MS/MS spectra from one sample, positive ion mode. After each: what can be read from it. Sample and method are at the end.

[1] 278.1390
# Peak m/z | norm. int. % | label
278.1400 | 100 | C15H20NO4+ (precursor)
260.1292 | 3 | C15H18NO3+ (loss of H2O)
111.0442 | 3 | C6H7O2+ (loss of C9H13NO2)
118.0862 | 2 | C5H12NO2+ (loss of C10H8O2)
129.0547 | 2 | C6H9O3+ (loss of C9H11NO)
246.1355 | 2 | 
232.1328 | 2 | C14H18NO2+ (loss of CH2O2)
260.0921 | 2 | 
232.0978 | 2 | C13H14NO3+ (loss of C2H6O)
85.0285 | 2 | C4H5O2+ (loss of C11H15NO2)
Ion formula C15H20NO4+; adduct and structure open. tR 1.4 min.

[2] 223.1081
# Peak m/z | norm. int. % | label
223.1079 | 100 | C11H15N2O3+ (precursor)
205.0972 | 37 | C11H13N2O2+ (loss of H2O)
205.0631 | 17 | 
179.0817 | 13 | C9H11N2O2+ (loss of C2H4O)
177.1028 | 9 | C10H13N2O+ (loss of CH2O2)
163.0867 | 5 | C9H11N2O+ (loss of C2H4O2)
187.0521 | 4 | 
206.0809 | 4 | C11H12NO3+ (loss of NH3)
205.1349 | 3 | 
178.0858 | 3 | C10H12NO2+ (loss of CH3NO)
Ion formula C11H15N2O3+; adduct and structure open. tR 1.5 min.

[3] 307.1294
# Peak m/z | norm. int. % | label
307.1298 | 100 | C15H19N2O5+ (precursor)
289.1186 | 16 | C15H17N2O4+ (loss of H2O)
245.1277 | 4 | C14H17N2O2+ (loss of CH2O3)
261.1236 | 4 | C14H17N2O3+ (loss of CH2O2)
289.0822 | 4 | 
263.1401 | 3 | C14H19N2O3+ (loss of CO2)
271.1078 | 2 | C15H15N2O3+ (loss of 2 H2O)
289.1539 | 2 | 
290.1030 | 2 | C15H16NO5+ (loss of NH3)
243.1126 | 2 | C14H15N2O2+ (loss of CH2O2 + H2O)
Ion formula C15H19N2O5+; adduct and structure open. tR 1.5 min.

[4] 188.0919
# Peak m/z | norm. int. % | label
128.0707 | 100 | C6H10NO2+ (loss of C2H4O2)
146.0813 | 51 | C6H12NO3+ (loss of C2H2O)
156.0656 | 27 | C7H10NO3+ (loss of CH4O)
111.0441 | 27 | C6H7O2+ (loss of C2H7NO2)
114.0551 | 26 | C5H8NO2+ (loss of C3H6O2)
126.0551 | 23 | C6H8NO2+ (loss of C2H6O2)
170.0813 | 21 | C8H12NO3+ (loss of H2O)
84.0446 | 20 | C4H6NO+ (loss of C4H8O3)
86.0602 | 13 | C4H8NO+ (loss of C4H6O3)
188.0918 | 12 | C8H14NO4+ (precursor)
Ion formula C8H14NO4+; adduct and structure open. Class: Organooxygen compounds. tR 1.5 min.

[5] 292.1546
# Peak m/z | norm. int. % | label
292.1554 | 100 | C16H22NO4+ (precursor)
192.1384 | 4 | C12H18NO+ (loss of C4H4O3)
274.1452 | 3 | 
114.0549 | 2 | C5H8NO2+ (loss of C11H14O2)
274.1100 | 2 | 
98.0601 | 2 | C5H8NO+ (loss of C11H14O3)
275.1062 | 2 | 
257.1017 | 1 | 
250.9724 | 1 | 
260.1490 | 1 | 
Ion formula C16H22NO4+; adduct and structure open. tR 1.5 min.

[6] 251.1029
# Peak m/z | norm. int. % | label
251.1031 | 100 | C12H15N2O4+ (precursor)
233.0925 | 17 | C12H13N2O3+ (loss of H2O)
161.1076 | 9 | C10H13N2+ (loss of C2H2O4)
189.1023 | 8 | C11H13N2O+ (loss of CH2O3)
233.1275 | 4 | 
207.1126 | 3 | C11H15N2O2+ (loss of CO2)
205.0978 | 2 | C11H13N2O2+ (loss of CH2O2)
188.0915 | 2 | 
174.0768 | 2 | C7H12NO4+ (loss of C5H3N)
215.0823 | 2 | C12H11N2O2+ (loss of 2 H2O)
Ion formula C12H15N2O4+; adduct and structure open. tR 1.5 min.

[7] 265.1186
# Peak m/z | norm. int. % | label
265.1196 | 100 | C13H17N2O4+ (precursor)
247.1081 | 26 | C13H15N2O3+ (loss of H2O)
219.1133 | 13 | C12H15N2O2+ (loss of CH2O2)
170.0814 | 10 | C8H12NO3+ (loss of C5H5NO)
188.0924 | 8 | C8H14NO4+ (loss of C5H3N)
191.1181 | 7 | C11H15N2O+ (loss of C2H2O3)
173.1075 | 4 | C11H13N2+ (loss of C2H4O4)
203.1178 | 4 | C12H15N2O+ (loss of CH2O3)
237.1234 | 4 | C12H17N2O3+ (loss of CO)
174.1153 | 3 | C11H14N2+•
Ion formula C13H17N2O4+; adduct and structure open. tR 1.5 min.

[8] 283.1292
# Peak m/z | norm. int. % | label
283.1295 | 100 | C13H19N2O5+ (precursor)
265.1187 | 24 | C13H17N2O4+ (loss of H2O)
265.0816 | 11 | 
247.1087 | 10 | C13H15N2O3+ (loss of 2 H2O)
237.1243 | 10 | C12H17N2O3+ (loss of CH2O2)
266.1024 | 8 | C13H16NO5+ (loss of NH3)
237.0900 | 6 | 
248.0916 | 5 | C13H14NO4+ (loss of H2O + NH3)
221.1286 | 5 | C12H17N2O2+ (loss of CH2O3)
220.0962 | 4 | C12H14NO3+ (loss of CH5NO2)
Ion formula C13H19N2O5+; adduct and structure open. tR 1.5 min.

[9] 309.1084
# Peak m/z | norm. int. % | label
309.1086 | 100 | C14H17N2O6+ (precursor)
291.0978 | 42 | C14H15N2O5+ (loss of H2O)
291.1342 | 28 | 
273.0872 | 21 | C14H13N2O4+ (loss of 2 H2O)
263.1036 | 9 | C13H15N2O4+ (loss of CH2O2)
245.0917 | 7 | C13H13N2O3+ (loss of CH2O2 + H2O)
247.1087 | 6 | C13H15N2O3+ (loss of CH2O3)
263.1401 | 4 | 
273.1228 | 4 | 
255.0772 | 4 | C14H11N2O3+ (loss of 3 H2O)
Ion formula C14H17N2O6+; adduct and structure open. tR 1.5 min.

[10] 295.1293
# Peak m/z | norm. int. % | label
295.1300 | 100 | C14H19N2O5+ (precursor)
277.1187 | 27 | C14H17N2O4+ (loss of H2O)
249.1242 | 8 | C13H17N2O3+ (loss of CH2O2)
231.1138 | 6 | C13H15N2O2+ (loss of CH2O2 + H2O)
277.0828 | 6 | 
259.1082 | 5 | C14H15N2O3+ (loss of 2 H2O)
233.1284 | 4 | C13H17N2O2+ (loss of CH2O3)
278.1033 | 3 | C14H16NO5+ (loss of NH3)
251.1384 | 3 | C13H19N2O3+ (loss of CO2)
235.1081 | 3 | C12H15N2O3+ (loss of C2H4O2)
Ion formula C14H19N2O5+; adduct and structure open. tR 1.5 min.

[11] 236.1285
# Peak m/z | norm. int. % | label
236.1282 | 100 | C13H18NO3+ (precursor)
218.1176 | 7 | C13H16NO2+ (loss of H2O)
146.0811 | 6 | C6H12NO3+ (loss of C7H6)
88.0758 | 6 | C4H10NO+ (loss of C9H8O2)
218.0814 | 4 | 
121.0761 | 4 | 
132.1021 | 4 | C6H14NO2+ (loss of C7H4O)
190.0859 | 3 | C11H12NO2+ (loss of C2H6O)
176.1064 | 2 | C11H14NO+ (loss of C2H4O2)
86.0602 | 2 | C4H8NO+ (loss of C9H10O2)
Likely formula C13H17NO3 ([M+H]+, ion C13H18NO3+). tR 1.5 min.

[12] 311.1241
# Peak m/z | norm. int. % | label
311.1245 | 100 | C14H19N2O6+ (precursor)
293.1133 | 50 | C14H17N2O5+ (loss of H2O)
126.0550 | 16 | C6H8NO2+ (loss of C8H11NO4)
265.1184 | 12 | C13H17N2O4+ (loss of CH2O2)
275.1021 | 12 | C14H15N2O4+ (loss of 2 H2O)
294.0980 | 12 | C14H16NO6+ (loss of NH3)
232.0970 | 9 | C13H14NO3+ (loss of CH5NO3)
247.1069 | 9 | C13H15N2O3+ (loss of CH2O2 + H2O)
124.0756 | 9 | C7H10NO+ (loss of C7H9NO5)
293.1500 | 7 | 
Likely formula C14H18N2O6 ([M+H]+, ion C14H19N2O6+). tR 1.5 min.

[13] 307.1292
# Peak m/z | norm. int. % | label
307.1295 | 100 | C15H19N2O5+ (precursor)
289.1185 | 21 | C15H17N2O4+ (loss of H2O)
261.1234 | 4 | C14H17N2O3+ (loss of CH2O2)
245.1292 | 4 | C14H17N2O2+ (loss of CH2O3)
289.0822 | 3 | 
263.1396 | 3 | C14H19N2O3+ (loss of CO2)
271.1092 | 2 | 
243.1152 | 2 | 
279.1345 | 2 | C14H19N2O4+ (loss of CO)
247.1068 | 2 | 
Ion formula C15H19N2O5+; adduct and structure open. tR 1.6 min.

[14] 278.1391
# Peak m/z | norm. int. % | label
278.1399 | 100 | C15H20NO4+ (precursor)
260.1292 | 4 | C15H18NO3+ (loss of H2O)
232.1333 | 2 | C14H18NO2+ (loss of CH2O2)
111.0437 | 2 | C6H7O2+ (loss of C9H13NO2)
243.0867 | 2 | 
246.1338 | 2 | 
128.0707 | 2 | C6H10NO2+ (loss of C9H10O2)
260.0922 | 1 | 
126.0551 | 1 | C6H8NO2+ (loss of C9H12O2)
234.1127 | 1 | C13H16NO3+ (loss of C2H4O)
Ion formula C15H20NO4+; adduct and structure open. tR 1.6 min.

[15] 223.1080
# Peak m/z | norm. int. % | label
223.1080 | 100 | C11H15N2O3+ (precursor)
205.0972 | 36 | C11H13N2O2+ (loss of H2O)
205.0621 | 15 | 
179.0817 | 9 | C9H11N2O2+ (loss of C2H4O)
177.1030 | 8 | C10H13N2O+ (loss of CH2O2)
96.0809 | 3 | C6H10N+ (loss of C5H5NO3)
205.1339 | 3 | 
163.0866 | 3 | C9H11N2O+ (loss of C2H4O2)
187.0522 | 3 | 
136.0758 | 2 | C8H10NO+ (loss of C3H5NO2)
Ion formula C11H15N2O3+; adduct and structure open. tR 1.6 min.

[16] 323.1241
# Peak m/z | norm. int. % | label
323.1245 | 100 | C15H19N2O6+ (precursor)
305.1131 | 35 | C15H17N2O5+ (loss of H2O)
277.1184 | 10 | C14H17N2O4+ (loss of CH2O2)
261.1240 | 5 | C14H17N2O3+ (loss of CH2O3)
263.1020 | 5 | C13H15N2O4+ (loss of C2H4O2)
305.1489 | 5 | 
259.1073 | 5 | C14H15N2O3+ (loss of CH2O2 + H2O)
305.0762 | 4 | 
306.1007 | 4 | 
287.1021 | 4 | C15H15N2O4+ (loss of 2 H2O)
Ion formula C15H19N2O6+; adduct and structure open. tR 1.6 min.

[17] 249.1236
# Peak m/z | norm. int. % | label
249.1241 | 100 | C13H17N2O3+ (precursor)
187.1230 | 14 | C12H15N2+ (loss of CH2O3)
231.1131 | 14 | C13H15N2O2+ (loss of H2O)
231.0421 | 5 | 
158.0967 | 4 | C11H12N+ (loss of C2H5NO3)
213.0309 | 4 | 
172.0993 | 4 | C11H12N2+•
203.1191 | 3 | 
202.0863 | 3 | C12H12NO2+ (loss of CH5NO)
231.0793 | 2 | 
Ion formula C13H17N2O3+; adduct and structure open. tR 1.6 min.

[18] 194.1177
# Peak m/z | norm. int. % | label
194.1172 | 100 | C11H16NO2+ (precursor)
135.0441 | 17 | C8H7O2+ (loss of C3H9N)
176.0706 | 10 | 
176.1066 | 5 | C11H14NO+ (loss of H2O)
135.0805 | 5 | C9H11O+ (loss of C2H5NO)
148.0758 | 3 | C9H10NO+ (loss of C2H6O)
166.0862 | 3 | C9H12NO2+ (loss of C2H4)
107.0856 | 2 | C8H11+ (loss of C3H5NO2)
93.0700 | 2 | C7H9+ (loss of C4H7NO2)
85.0284 | 2 | C4H5O2+ (loss of C7H11N)
Ion formula C11H16NO2+; adduct and structure open. tR 1.6 min.

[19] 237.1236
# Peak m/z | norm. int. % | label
237.1234 | 100 | C12H17N2O3+ (precursor)
219.1131 | 20 | C12H15N2O2+ (loss of H2O)
219.0787 | 7 | 
191.1184 | 4 | C11H15N2O+ (loss of CH2O2)
177.1025 | 4 | C10H13N2O+ (loss of C2H4O2)
175.1227 | 3 | C11H15N2+ (loss of CH2O3)
220.0963 | 3 | C12H14NO3+ (loss of NH3)
192.1020 | 2 | C11H14NO2+ (loss of CH3NO)
189.1021 | 2 | C11H13N2O+ (loss of CH4O2)
191.0822 | 2 | C10H11N2O2+ (loss of C2H6O)
Ion formula C12H17N2O3+; adduct and structure open. tR 1.6 min.

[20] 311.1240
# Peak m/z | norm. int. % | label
311.1244 | 100 | C14H19N2O6+ (precursor)
293.1133 | 49 | C14H17N2O5+ (loss of H2O)
265.1182 | 15 | C13H17N2O4+ (loss of CH2O2)
294.0988 | 12 | 
275.1029 | 11 | C14H15N2O4+ (loss of 2 H2O)
293.1505 | 9 | 
247.1072 | 8 | C13H15N2O3+ (loss of CH2O2 + H2O)
251.1022 | 6 | C12H15N2O4+ (loss of C2H4O2)
266.1006 | 6 | 
126.0552 | 6 | C6H8NO2+ (loss of C8H11NO4)
Likely formula C14H18N2O6 ([M+H]+, ion C14H19N2O6+). tR 1.7 min.

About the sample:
Source given for the study: environmental samples
MS platform: Q Exactive
Material: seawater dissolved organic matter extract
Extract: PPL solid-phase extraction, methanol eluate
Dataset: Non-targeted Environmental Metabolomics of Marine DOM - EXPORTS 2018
